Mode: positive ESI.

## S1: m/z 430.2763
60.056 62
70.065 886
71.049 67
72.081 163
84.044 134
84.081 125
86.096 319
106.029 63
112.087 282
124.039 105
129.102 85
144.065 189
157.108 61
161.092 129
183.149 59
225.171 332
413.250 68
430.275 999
Likely formula C18H35N7O5 ([M+H]+, ion C18H36N7O5+). Confidence 0.97. Elutes at 0.8 min.
Peaks: 70.065 C4H8N+ | 71.049 C4H7O+ | 72.081 C4H10N+ | 84.044 C4H6NO+ | 84.081 C5H10N+ | 86.096 C5H12N+ | 106.029 C6H4NO+ | 112.087 C5H10N3+ | 124.039 C6H6NO2+ | 129.102 C6H13N2O+ | 144.065 C6H10NO3+ | 157.108 C6H13N4O+ | 161.092 C6H13N2O3+ | 183.149 C10H19N2O+ | 225.171 C11H21N4O+ | 413.250 C18H33N6O5+ | 430.275 C18H36N7O5+ precursor

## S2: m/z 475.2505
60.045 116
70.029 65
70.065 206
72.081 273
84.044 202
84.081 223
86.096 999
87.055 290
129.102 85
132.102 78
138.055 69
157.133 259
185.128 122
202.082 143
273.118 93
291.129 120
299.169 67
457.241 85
Likely formula C19H34N6O8 ([M+H]+, ion C19H35N6O8+). Confidence 0.93. Elutes at 0.8 min.
Peaks: 60.045 C2H6NO+ | 70.029 C3H4NO+ | 70.065 C4H8N+ | 72.081 C4H10N+ | 84.044 C4H6NO+ | 84.081 C5H10N+ | 86.096 C5H12N+ | 87.055 C3H7N2O+ | 129.102 C6H13N2O+ | 132.102 C6H14NO2+ | 138.055 C7H8NO2+ | 157.133 C8H17N2O+ | 185.128 C9H17N2O2+ | 202.082 C7H12N3O4+ | 273.118 C10H17N4O5+ | 291.129 C10H19N4O6+ | 299.169 C12H27O8+ | 457.241 C19H33N6O7+

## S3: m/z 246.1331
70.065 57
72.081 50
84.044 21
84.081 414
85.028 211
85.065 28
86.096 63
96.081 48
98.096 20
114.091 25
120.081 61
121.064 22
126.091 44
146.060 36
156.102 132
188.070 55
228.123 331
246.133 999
Level 3: CAR 4:1;O | C11H19NO5 | [M+H]+. The places of the oxygens and of any double bond are not determined. Elutes at 1.1 min.
Peaks: 70.065 C4H8N+ | 72.081 C4H10N+ | 84.044 C4H6NO+ | 84.081 C5H10N+ | 85.028 C4H5O2+ | 85.065 C5H9O+ | 86.096 C5H12N+ | 96.081 C6H10N+ | 98.096 C6H12N+ | 114.091 C6H12NO+ | 120.081 C8H10N+ | 121.064 C8H9O+ | 126.091 C7H12NO+ | 146.060 C9H8NO+ | 156.102 C8H14NO2+ | 228.123 C11H18NO4+ | 246.133 C11H20NO5+ precursor

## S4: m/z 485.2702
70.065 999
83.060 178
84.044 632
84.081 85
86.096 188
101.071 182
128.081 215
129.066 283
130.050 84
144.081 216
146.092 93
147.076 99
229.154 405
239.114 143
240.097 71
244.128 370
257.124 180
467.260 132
Likely formula C21H36N6O7 ([M+H]+, ion C21H37N6O7+). Confidence 0.98. Elutes at 1.2 min.
Structure candidates for C21H36N6O7 [M+H]+, most likely first: CCC(C)C(NC(=O)C1CCCN1C(=O)C(CCC(N)=O)NC(=O)C(N)CCC(N)=O)C(=O)O (in silico) 11% | CC(C)CC(NC(=O)C1CCCN1C(=O)C(CCC(N)=O)NC(=O)C(N)CCC(N)=O)C(=O)O (in silico) 6% | other 83%
Peaks: 70.065 C4H8N+ | 83.060 C4H7N2+ | 84.044 C4H6NO+ | 84.081 C5H10N+ | 86.096 C5H12N+ | 101.071 C4H9N2O+ | 128.081 C5H10N3O+ | 129.066 C5H9N2O2+ | 130.050 C5H8NO3+ | 144.081 C10H10N+ | 146.092 C5H12N3O2+ | 147.076 C5H11N2O3+ | 229.154 C11H21N2O3+ | 239.114 C10H15N4O3+ | 240.097 C10H14N3O4+ | 244.128 C10H18N3O4+ | 257.124 C10H17N4O4+ | 467.260 C21H35N6O6+

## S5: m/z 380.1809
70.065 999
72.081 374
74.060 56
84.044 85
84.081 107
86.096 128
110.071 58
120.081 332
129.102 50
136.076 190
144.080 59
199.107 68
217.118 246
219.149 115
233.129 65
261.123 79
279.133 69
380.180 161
Likely formula C18H25N3O6 ([M+H]+, ion C18H26N3O6+). Confidence 0.98. Elutes at 1.2 min.
Structure candidates for C18H25N3O6 [M+H]+, most likely first: Tyr-Pro-Thr, CC(O)C(NC(=O)C1CCCN1C(=O)C(N)Cc1ccc(O)cc1)C(=O)O 49% | Thr-Pro-Tyr, CC(O)C(N)C(=O)N1CCCC1C(=O)NC(Cc1ccc(O)cc1)C(=O)O 4% | other 47%
Peaks: 70.065 C4H8N+ | 72.081 C4H10N+ | 74.060 C3H8NO+ | 84.044 C4H6NO+ | 84.081 C5H10N+ | 86.096 C5H12N+ | 110.071 C5H8N3+ | 120.081 C8H10N+ | 129.102 C6H13N2O+ | 136.076 C8H10NO+ | 144.080 C10H10N+ | 199.107 C9H15N2O3+ | 217.118 C9H17N2O4+ | 219.149 C13H19N2O+ | 233.129 C13H17N2O2+ | 261.123 C14H17N2O3+ | 279.133 C14H19N2O4+ | 380.180 C18H26N3O6+ precursor

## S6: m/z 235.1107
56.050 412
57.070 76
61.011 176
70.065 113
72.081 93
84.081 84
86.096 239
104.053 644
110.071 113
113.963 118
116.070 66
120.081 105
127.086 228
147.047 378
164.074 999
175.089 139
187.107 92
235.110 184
Likely formula C9H18N2O3S ([M+H]+, ion C9H19N2O3S+). Confidence 0.99. Elutes at 1.3 min.
Peaks: 56.050 C3H6N+ | 57.070 C4H9+ | 61.011 C2H5S+ | 70.065 C4H8N+ | 72.081 C4H10N+ | 84.081 C5H10N+ | 86.096 C5H12N+ | 104.053 C4H10NS+ | 113.963 C3NO2S+ | 116.070 C5H10NO2+ | 120.081 C8H10N+ | 127.086 C6H11N2O+ | 147.047 C6H11O2S+ | 164.074 C6H14NO2S+ | 175.089 C7H15N2OS+ | 187.107 C8H15N2O3+ | 235.110 C9H19N2O3S+ precursor

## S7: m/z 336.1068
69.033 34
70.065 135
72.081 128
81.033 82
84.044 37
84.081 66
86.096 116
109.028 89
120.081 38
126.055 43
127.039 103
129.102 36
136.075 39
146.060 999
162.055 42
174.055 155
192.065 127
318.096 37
Composition C16H18NO7+; not identified further. Confidence 1.00. Elutes at 1.4 min.
Structure candidates for C16H19NO8 [M+H-H2O]+, most likely first: 2-oxindole-3-acetyl-glucose, O=C(CC1C(=O)Nc2ccccc21)OC1OC(CO)C(O)C(O)C1O 8% | O=C(CC1C(=O)Nc2ccccc21)OCC1OC(O)C(O)C(O)C1O (in silico) 5% | other 87%
Peaks: 70.065 C4H8N+ | 72.081 C4H10N+ | 81.033 C5H5O+ | 84.081 C5H10N+ | 86.096 C5H12N+ | 109.028 C6H5O2+ | 126.055 C6H8NO2+ | 127.039 C6H7O3+ | 146.060 C9H8NO+ | 162.055 C9H8NO2+ | 174.055 C10H8NO2+ | 192.065 C10H10NO3+

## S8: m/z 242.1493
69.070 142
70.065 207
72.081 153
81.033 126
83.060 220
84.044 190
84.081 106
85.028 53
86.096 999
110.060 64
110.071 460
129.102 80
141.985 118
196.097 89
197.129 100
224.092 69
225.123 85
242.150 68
Composition C11H20N3O3+; not identified further. Confidence 0.97. Elutes at 1.5 min.
Peaks: 69.070 C5H9+ | 70.065 C4H8N+ | 72.081 C4H10N+ | 81.033 C5H5O+ | 83.060 C4H7N2+ | 84.044 C4H6NO+ | 84.081 C5H10N+ | 85.028 C4H5O2+ | 86.096 C5H12N+ | 110.060 C6H8NO+ | 110.071 C5H8N3+ | 129.102 C6H13N2O+ | 196.097 C10H14NO3+ | 197.129 C10H17N2O2+ | 225.123 C11H17N2O3+ | 242.150 C11H20N3O3+ precursor

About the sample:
Sample origin: Mus musculus
MS platform: Q Exactive
Study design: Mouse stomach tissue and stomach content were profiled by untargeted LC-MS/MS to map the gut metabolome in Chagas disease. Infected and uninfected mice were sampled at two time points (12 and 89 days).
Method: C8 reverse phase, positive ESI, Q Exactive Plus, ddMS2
Material: stomach tissue
Project: Mice GIMap Stomach Positive
